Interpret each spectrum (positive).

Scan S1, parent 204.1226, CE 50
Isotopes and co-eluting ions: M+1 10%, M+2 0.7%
* 85.028 : 999 "C4H5O2+"
* 204.123 : 157 "C9H18NO4+ (precursor)"
* 60.081 : 127 "C3H10N+"
* 145.049 : 61 "C6H9O4+ loss of C3H9N"
* 144.102 : 28
Interpretation: The ion is C9H18NO4+. Likely class: Carboxylic acids and derivatives. Confidence 1.00. tR 287 s.

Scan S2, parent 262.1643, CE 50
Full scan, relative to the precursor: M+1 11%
* 85.028 : 999 "C4H5O2+"
* 262.165 : 219 "C12H24NO5+ (precursor)"
* 60.081 : 88 "C3H10N+"
* 59.049 : 70 "C3H7O+"
* 145.050 : 65 "C6H9O4+"
* 103.039 : 52 "C4H7O3+"
* 57.034 : 29
* 101.060 : 27
* 144.101 : 22
Interpretation: [M+H]+ of CAR 5:0;O, C12H23NO5 (rule-based lipid annotation). The places of the oxygens and of any double bond are not determined. tR 290 s.

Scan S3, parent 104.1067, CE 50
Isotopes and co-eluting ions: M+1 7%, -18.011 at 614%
* 104.107 : 999 "C5H14NO+ (precursor)"
* 60.081 : 187 "C3H10N+ loss of C2H4O"
* 58.065 : 40 "C3H8N+ loss of C2H6O"
* 86.941 : 39
Interpretation: The ion is C5H14NO+. Likely class: Organonitrogen compounds. Confidence 1.00. tR 290 s.

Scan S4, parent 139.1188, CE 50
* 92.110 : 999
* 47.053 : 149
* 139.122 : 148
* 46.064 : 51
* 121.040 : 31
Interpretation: Unknown. tR 287 s.

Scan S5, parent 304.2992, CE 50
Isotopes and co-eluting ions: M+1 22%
* 91.054 : 999 "C7H7+"
* 304.299 : 517 "C21H38N+ (precursor)"
* 58.065 : 341 "C3H8N+"
* 212.237 : 235 "C14H30N+ loss of C7H8"
Interpretation: The ion is C21H38N+. Likely class: Benzene and substituted derivatives. Confidence 1.00. tR 291 s.

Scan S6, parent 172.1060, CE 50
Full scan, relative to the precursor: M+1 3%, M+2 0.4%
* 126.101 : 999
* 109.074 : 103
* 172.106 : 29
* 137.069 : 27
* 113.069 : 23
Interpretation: Unknown. tR 289 s.

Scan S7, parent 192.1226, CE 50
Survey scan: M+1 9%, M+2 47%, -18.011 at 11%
* 192.123 : 999 "C8H18NO4+ (precursor)"
* 60.081 : 416 "C3H10N+"
* 45.033 : 333 "C2H5O+"
* 146.118 : 170 "C7H16NO2+ loss of CH2O2"
* 121.041 : 110
* 45.951 : 104
Interpretation: The ion is C8H18NO4+. Confidence 0.98. tR 288 s.

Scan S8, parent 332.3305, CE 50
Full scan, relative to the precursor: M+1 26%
* 91.054 : 999 "C7H7+"
* 332.331 : 669 "C23H42N+ (precursor)"
* 58.065 : 423 "C3H8N+"
* 240.268 : 261 "C16H34N+ loss of C7H8"
Interpretation: Benzyl-dimethyl-tetradecylammonium, CCCCCCCCCCCCCC[N+](C)(C)Cc1ccccc1 or a close isomer (C23H42N, [M]+). Likely class: Benzene and substituted derivatives. Confidence 0.97. tR 289 s.
Chance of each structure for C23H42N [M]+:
- Benzyl-dimethyl-tetradecylammonium, CCCCCCCCCCCCCC[N+](C)(C)Cc1ccccc1, p=97%
- other, p=3%

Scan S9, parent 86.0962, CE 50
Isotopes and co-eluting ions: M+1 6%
* 86.096 : 999 "C5H12N+ (precursor)"
* 44.049 : 933 "C2H6N+ loss of C3H6"
* 43.054 : 228 "C3H7+ loss of C2H5N"
* 41.039 : 151 "C3H5+ loss of C2H7N"
* 42.034 : 140 "C2H4N+ loss of C3H8"
Interpretation: The ion is C5H12N+. Possibly formed in the source. Confidence 1.00. tR 288 s.

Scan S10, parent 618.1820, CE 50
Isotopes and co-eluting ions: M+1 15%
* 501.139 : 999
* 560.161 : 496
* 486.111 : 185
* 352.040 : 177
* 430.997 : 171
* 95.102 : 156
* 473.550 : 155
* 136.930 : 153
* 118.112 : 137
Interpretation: Not annotated. tR 291 s.

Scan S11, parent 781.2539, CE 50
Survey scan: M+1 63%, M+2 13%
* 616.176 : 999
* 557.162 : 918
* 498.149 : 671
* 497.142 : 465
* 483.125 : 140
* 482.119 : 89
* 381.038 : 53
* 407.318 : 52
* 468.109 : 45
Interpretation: Unassigned. tR 291 s.

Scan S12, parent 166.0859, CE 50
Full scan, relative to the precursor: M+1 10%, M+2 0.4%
* 120.081 : 999 "C8H10N+ loss of CH2O2"
* 103.054 : 93 "C8H7+ loss of CH5NO2"
* 166.086 : 30 "C9H12NO2+ (precursor)"
* 107.049 : 25 "C7H7O+ loss of C2H5NO"
* 131.049 : 24 "C9H7O+ loss of H2O + NH3"
* 93.070 : 23 "C7H9+ loss of C2H3NO2"
Interpretation: C9H11NO2, seen as [M+H]+. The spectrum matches Phenylalanine, NC(Cc1ccccc1)C(=O)O (MSI level 2). Class: Organic acids and derivatives > Carboxylic acids and derivatives. tR 291 s.

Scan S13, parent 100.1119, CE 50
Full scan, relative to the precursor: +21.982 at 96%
* 100.112 : 999 "C6H14N+ (precursor)"
* 83.086 : 516 "C6H11+ loss of NH3"
* 55.054 : 457 "C4H7+ loss of C2H7N"
Interpretation: The ion is C6H14N+. Confidence 1.00. tR 291 s.

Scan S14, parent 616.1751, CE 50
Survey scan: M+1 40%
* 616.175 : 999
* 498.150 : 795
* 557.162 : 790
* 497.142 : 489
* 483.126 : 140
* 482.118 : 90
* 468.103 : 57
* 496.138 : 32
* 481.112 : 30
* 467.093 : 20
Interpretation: No confident match or formula. tR 291 s.

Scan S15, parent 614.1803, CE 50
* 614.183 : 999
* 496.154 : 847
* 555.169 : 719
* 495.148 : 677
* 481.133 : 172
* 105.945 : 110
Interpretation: No annotation. tR 287 s.

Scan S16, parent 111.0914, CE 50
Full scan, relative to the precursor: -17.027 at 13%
* 111.092 : 999 "C6H11N2+ (precursor)"
* 70.065 : 167 "C4H8N+ loss of C2H3N"
* 82.052 : 32
* 96.132 : 29
Interpretation: The ion is C6H11N2+. Confidence 0.99. tR 289 s.

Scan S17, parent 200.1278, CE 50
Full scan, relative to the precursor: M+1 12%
* 200.128 : 999 "C10H18NO3+ (precursor)"
* 140.107 : 192 "C8H14NO+ loss of C2H4O2"
* 182.118 : 187 "C10H16NO2+ loss of H2O"
* 57.034 : 71 "C3H5O+"
Interpretation: The ion is C10H18NO3+. Confidence 0.99. tR 291 s.
Chance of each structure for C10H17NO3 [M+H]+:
- CC(=O)OC1CCC2C(O)CC1N2C (in silico), p=10%
- 3-Hydroxy-6-acetoxytropane, CC(=O)OC1CC2CC(O)CC1N2C, p=3%
- other, p=87%

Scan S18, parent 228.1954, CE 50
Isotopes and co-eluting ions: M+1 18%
* 95.085 : 999 "C7H11+"
* 67.054 : 868 "C5H7+"
* 132.848 : 480
* 55.054 : 438 "C4H7+"
Interpretation: The ion is C13H26NO2+. Confidence 1.00. tR 289 s.

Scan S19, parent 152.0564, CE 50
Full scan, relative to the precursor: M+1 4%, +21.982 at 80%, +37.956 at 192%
* 152.057 : 999 "C5H6N5O+ (precursor)"
* 135.030 : 238 "C5H3N4O+ loss of NH3"
* 110.035 : 126 "C4H4N3O+ loss of CH2N2"
* 128.045 : 31
* 137.095 : 20
Interpretation: The ion is C5H6N5O+. Likely class: Imidazopyrimidines. Confidence 1.00. tR 288 s.

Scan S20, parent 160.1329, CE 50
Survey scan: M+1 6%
* 101.060 : 999 "C5H9O2+ loss of C3H9N"
* 160.133 : 869 "C8H18NO2+ (precursor)"
* 60.081 : 565 "C3H10N+"
* 55.054 : 455 "C4H7+"
* 57.033 : 130 "C3H5O+"
* 73.065 : 113 "C4H9O+ loss of C4H9NO"
* 83.049 : 76 "C5H7O+ loss of C3H11NO"
* 59.049 : 69 "C3H7O+"
* 45.033 : 60 "C2H5O+"
Interpretation: The ion is C8H18NO2+. Confidence 1.00. tR 287 s.

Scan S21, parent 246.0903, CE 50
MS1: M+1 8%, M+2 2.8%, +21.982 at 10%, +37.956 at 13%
* 60.081 : 999 "C3H10N+"
* 82.029 : 882 "C4H4NO+"
* 246.090 : 791 "C9H16N3O3S+ (precursor)"
* 187.018 : 676 "C6H7N2O3S+ loss of C3H9N"
* 169.007 : 525 "C6H5N2O2S+ loss of C3H11NO"
* 143.027 : 466 "C5H7N2OS+"
* 98.006 : 273 "C4H4NS+"
* 128.034 : 255 "C5H6NO3+"
* 141.012 : 183 "C5H5N2OS+"
* 59.073 : 179
* 56.050 : 157 "C3H6N+"
* 58.065 : 149 "C3H8N+"
* 77.064 : 129
Interpretation: The ion is C9H16N3O3S+. Likely class: Carboxylic acids and derivatives. Confidence 0.99. tR 287 s.
Chance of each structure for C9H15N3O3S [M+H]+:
- C[N+](C)(C)C(CC1NC(=S)NC1=O)C(=O)[O-] (in silico), p=8%
- C[N+](C)(C)C(C(=O)[O-])C(O)c1c[nH]c(=S)[nH]1, p=6%
- other, p=86%

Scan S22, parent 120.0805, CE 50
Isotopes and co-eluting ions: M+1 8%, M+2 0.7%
* 120.081 : 999 "C8H10N+ (precursor)"
* 103.054 : 329 "C8H7+ loss of NH3"
* 93.070 : 71 "C7H9+ loss of HCN"
* 91.054 : 42 "C7H7+ loss of CH3N"
* 77.039 : 16 "C6H5+ loss of C2H5N"
* 102.091 : 15
* 42.034 : 12
* 95.049 : 10
Interpretation: The ion is C8H10N+. Possibly formed in the source. Confidence 1.00. tR 287 s.

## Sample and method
Sample origin: Homo sapiens (uninfected)
Acquired on: Thermo Orbitrap Exploris 240
Sample: time: 12 h; health: uninfected; material: red blood cells; dose: 41 µM; chromatography: HILIC; Atlantis Premier BEH Z-HILIC (100 x 2.1mm, 1.7um)
Project: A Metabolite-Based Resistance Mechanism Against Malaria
